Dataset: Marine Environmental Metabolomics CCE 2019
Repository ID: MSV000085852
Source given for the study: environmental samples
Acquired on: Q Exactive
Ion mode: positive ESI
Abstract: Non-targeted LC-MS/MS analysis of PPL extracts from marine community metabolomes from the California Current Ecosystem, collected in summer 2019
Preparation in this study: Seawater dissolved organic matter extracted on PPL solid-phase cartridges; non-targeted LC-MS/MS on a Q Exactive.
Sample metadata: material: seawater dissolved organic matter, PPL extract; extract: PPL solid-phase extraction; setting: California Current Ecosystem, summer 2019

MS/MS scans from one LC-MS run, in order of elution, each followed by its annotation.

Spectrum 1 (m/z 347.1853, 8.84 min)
81.071  202 = C6H9+
107.086  192 = C8H11+
119.086  250 = C9H11+
157.101  192 = C12H13+
269.154  197 = C18H21O2+
283.170  417 = C19H23O2+
301.180  477
311.164  254 = C20H23O3+
329.175  584 = C20H25O4+
347.185  999 = C20H27O5+ precursor
Assignment: The ion is C20H27O5+.

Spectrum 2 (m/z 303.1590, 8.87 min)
93.070  262 = C7H9+
95.086  273 = C7H11+
107.086  264 = C8H11+
119.086  266 = C9H11+
157.101  290 = C12H13+
243.138  322
257.154  320 = C17H21O2+
285.149  579 = C18H21O3+
285.185  424
303.159  999 = C18H23O4+ precursor
Assignment: The ion is C18H23O4+.

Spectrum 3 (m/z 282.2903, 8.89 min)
75.092  277 = C3H11N2+
81.071  733 = C6H9+
84.081  60 = C5H10N+
95.086  171 = C7H11+
112.112  359 = C7H14N+
129.139  255 = C7H17N2+
137.133  59 = C10H17+
146.165  173 = C7H20N3+
211.217  330 = C13H27N2+
282.290  999 = C17H36N3+ precursor
Assignment: Likely formula C17H35N3 ([M+H]+, ion C17H36N3+).
Chance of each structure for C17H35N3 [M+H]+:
CC(C)=CCCC(C)=CCNCCCNCCCCN (in silico) 8%
CC(C)=CCCC(C)=CCNCCCCNCCCN (in silico) 6%
not listed 86%

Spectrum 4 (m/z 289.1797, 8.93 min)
107.086  223 = C8H11+
119.086  209 = C9H11+
121.101  214
133.101  282
145.101  338
187.112  283 = C13H15O+
231.138  221 = C15H19O2+
243.174  249 = C17H23O+
271.170  664 = C18H23O2+
289.180  999 = C18H25O3+ precursor
Assignment: The ion is C18H25O3+.

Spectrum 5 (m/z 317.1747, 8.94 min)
107.086  249 = C8H11+
133.101  241
145.101  270
157.101  250 = C12H13+
171.117  255 = C13H15+
183.117  266 = C14H15+
271.170  505 = C18H23O2+
299.164  541 = C19H23O3+
299.201  247
317.175  999 = C19H25O4+ precursor
Assignment: Likely formula C19H24O4 ([M+H]+, ion C19H25O4+).

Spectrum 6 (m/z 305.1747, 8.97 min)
81.071  230 = C6H9+
107.086  209 = C8H11+
109.065  242 = C7H9O+
109.102  347 = C8H13+
149.060  557 = C9H9O2+
159.117  252 = C12H15+
245.153  274
259.169  383 = C17H23O2+
287.164  543 = C18H23O3+
305.174  999 = C18H25O4+ precursor
Assignment: The ion is C18H25O4+.

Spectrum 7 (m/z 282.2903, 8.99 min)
75.092  254 = C3H11N2+
81.071  671 = C6H9+
84.081  53 = C5H10N+
95.086  182 = C7H11+
112.112  351 = C7H14N+
129.139  231 = C7H17N2+
137.132  55 = C10H17+
146.165  164 = C7H20N3+
211.217  314 = C13H27N2+
282.290  999 = C17H36N3+ precursor
Assignment: Likely formula C17H35N3 ([M+H]+, ion C17H36N3+).
Chance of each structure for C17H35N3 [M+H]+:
CC(C)=CCCC(C)=CCNCCCNCCCCN (in silico) 8%
CC(C)=CCCC(C)=CCNCCCCNCCCN (in silico) 6%
not listed 86%

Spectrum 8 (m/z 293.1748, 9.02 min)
81.071  370 = C6H9+
107.086  281 = C8H11+
145.101  268
149.096  999 = C10H13O+
215.143  284 = C15H19O+
229.159  267 = C16H21O+
233.154  461 = C15H21O2+
247.169  345
275.165  574 = C17H23O3+
293.175  533 = C17H25O4+ precursor
Assignment: The ion is C17H25O4+.

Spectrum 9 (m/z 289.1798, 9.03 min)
121.102  121
149.060  704 = C9H9O2+
149.096  129 = C10H13O+
151.075  101 = C9H11O2+
177.091  100 = C11H13O2+
189.127  112 = C13H17O+
191.107  240 = C12H15O2+
229.159  165 = C16H21O+
271.169  594 = C18H23O2+
289.180  999 = C18H25O3+ precursor
Assignment: Likely formula C18H24O3 ([M+H]+, ion C18H25O3+).

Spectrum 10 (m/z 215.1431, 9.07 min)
81.070  44 = C6H9+
95.050  46 = C6H7O+
95.086  50 = C7H11+
119.086  62 = C9H11+
145.101  69
159.081  59 = C11H11O+
173.096  123 = C12H13O+
173.133  58 = C13H17+
197.132  69
215.143  999 = C15H19O+ precursor
Assignment: The ion is C15H19O+. Likely class: Prenol lipids.

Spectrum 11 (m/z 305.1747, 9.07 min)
79.055  299 = C6H7+
99.045  370 = C5H7O2+
109.065  258 = C7H9O+
111.044  224 = C6H7O2+
147.080  460 = C10H11O+
151.075  207 = C9H11O2+
165.091  410 = C10H13O2+
269.154  214 = C18H21O2+
287.164  528 = C18H23O3+
305.175  999 = C18H25O4+ precursor
Assignment: The ion is C18H25O4+.

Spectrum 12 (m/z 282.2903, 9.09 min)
75.092  274 = C3H11N2+
81.071  682 = C6H9+
84.081  66 = C5H10N+
95.086  174 = C7H11+
112.112  344 = C7H14N+
129.139  230 = C7H17N2+
137.133  57 = C10H17+
146.165  170 = C7H20N3+
211.217  305 = C13H27N2+
282.290  999 = C17H36N3+ precursor
Assignment: Likely formula C17H35N3 ([M+H]+, ion C17H36N3+).
Chance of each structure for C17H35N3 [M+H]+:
CC(C)=CCCC(C)=CCNCCCNCCCCN (in silico) 8%
CC(C)=CCCC(C)=CCNCCCCNCCCN (in silico) 6%
not listed 86%

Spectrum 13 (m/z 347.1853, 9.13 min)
81.071  293 = C6H9+
107.086  300 = C8H11+
159.117  330 = C12H15+
183.117  331 = C14H15+
255.175  371 = C18H23O+
283.170  605 = C19H23O2+
301.180  537 = C19H25O3+
311.165  299 = C20H23O3+
329.175  469 = C20H25O4+
347.185  999 = C20H27O5+ precursor
Assignment: The ion is C20H27O5+.

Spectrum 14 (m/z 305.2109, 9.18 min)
91.055  492 = C7H7+
93.070  547 = C7H9+
105.070  659 = C8H9+
107.086  524 = C8H11+
119.086  587 = C9H11+
121.101  525
147.081  999 = C10H11O+
165.091  639 = C10H13O2+
287.165  759
305.212  773 = C19H29O3+ precursor
Assignment: The ion is C19H29O3+.
Chance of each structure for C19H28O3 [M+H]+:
11-Ketoandrosterone, CC12CC(=O)C3C(CCC4CC(O)CCC43C)C1CCC2=O 12%
not listed 88%

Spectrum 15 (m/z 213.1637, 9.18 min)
81.071  105 = C6H9+
88.076  118
95.086  132 = C7H11+
107.086  125 = C8H11+
121.101  125
131.086  163 = C10H11+
135.117  187 = C10H15+
157.101  178 = C12H13+
171.117  333 = C13H15+
213.164  999 = C16H21+ precursor
Assignment: The ion is C16H21+.
Chance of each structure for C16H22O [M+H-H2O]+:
1,1,4a-trimethyl-3,4,9,9a-tetrahydro-2H-fluoren-9-ol, CC1(C)CCCC2(C)c3ccccc3C(O)C12 4%
Hexadeca-7,12,14-trien-10-ynal, CC=CC=CC#CCC=CCCCCCC=O 4%
C=CCCCCCCCC#CC#CC(O)C=C (in silico) 4%
not listed 88%

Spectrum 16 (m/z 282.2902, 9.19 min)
75.092  267 = C3H11N2+
81.071  670 = C6H9+
84.081  57 = C5H10N+
95.086  174 = C7H11+
112.112  329 = C7H14N+
129.139  218 = C7H17N2+
146.165  146 = C7H20N3+
211.217  326 = C13H27N2+
265.264  49 = C17H33N2+
282.290  999 = C17H36N3+ precursor
Assignment: Likely formula C17H35N3 ([M+H]+, ion C17H36N3+).
Chance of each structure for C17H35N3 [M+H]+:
CC(C)=CCCC(C)=CCNCCCNCCCCN (in silico) 8%
CC(C)=CCCC(C)=CCNCCCCNCCCN (in silico) 6%
not listed 86%

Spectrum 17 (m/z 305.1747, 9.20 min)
109.065  597 = C7H9O+
109.102  499 = C8H13+
119.086  389 = C9H11+
147.080  387 = C10H11O+
149.060  510 = C9H9O2+
205.122  391 = C13H17O2+
245.154  452 = C16H21O2+
259.170  479 = C17H23O2+
287.165  654 = C18H23O3+
305.175  999 = C18H25O4+ precursor
Assignment: The ion is C18H25O4+.

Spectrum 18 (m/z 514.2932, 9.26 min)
86.097  161 = C5H12N+
104.107  153 = C5H14NO+
125.000  85 = C2H6O4P+
184.073  999 = C5H15NO4P+
514.294  27 = C26H45NO7P+ precursor
Assignment: Level 3: LPC 18:5 | C26H44NO7P | [M+H]+.

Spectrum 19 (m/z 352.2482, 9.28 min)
91.055  305 = C7H7+
97.065  308 = C6H9O+
117.070  237 = C9H9+
119.086  429 = C9H11+
145.101  598
159.117  248 = C12H15+
169.101  490 = C13H13+
187.112  601 = C13H15O+
205.122  999 = C13H17O2+
299.200  251
Assignment: Likely formula C20H30O4 ([M+NH4]+, ion C20H34NO4+).

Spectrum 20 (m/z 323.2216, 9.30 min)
91.055  404 = C7H7+
105.070  344 = C8H9+
119.086  388 = C9H11+
121.101  489
131.085  325 = C10H11+
133.101  999
147.117  682 = C11H15+
213.163  789
231.174  798
323.221  368 = C19H31O4+ precursor
Assignment: The ion is C19H31O4+.
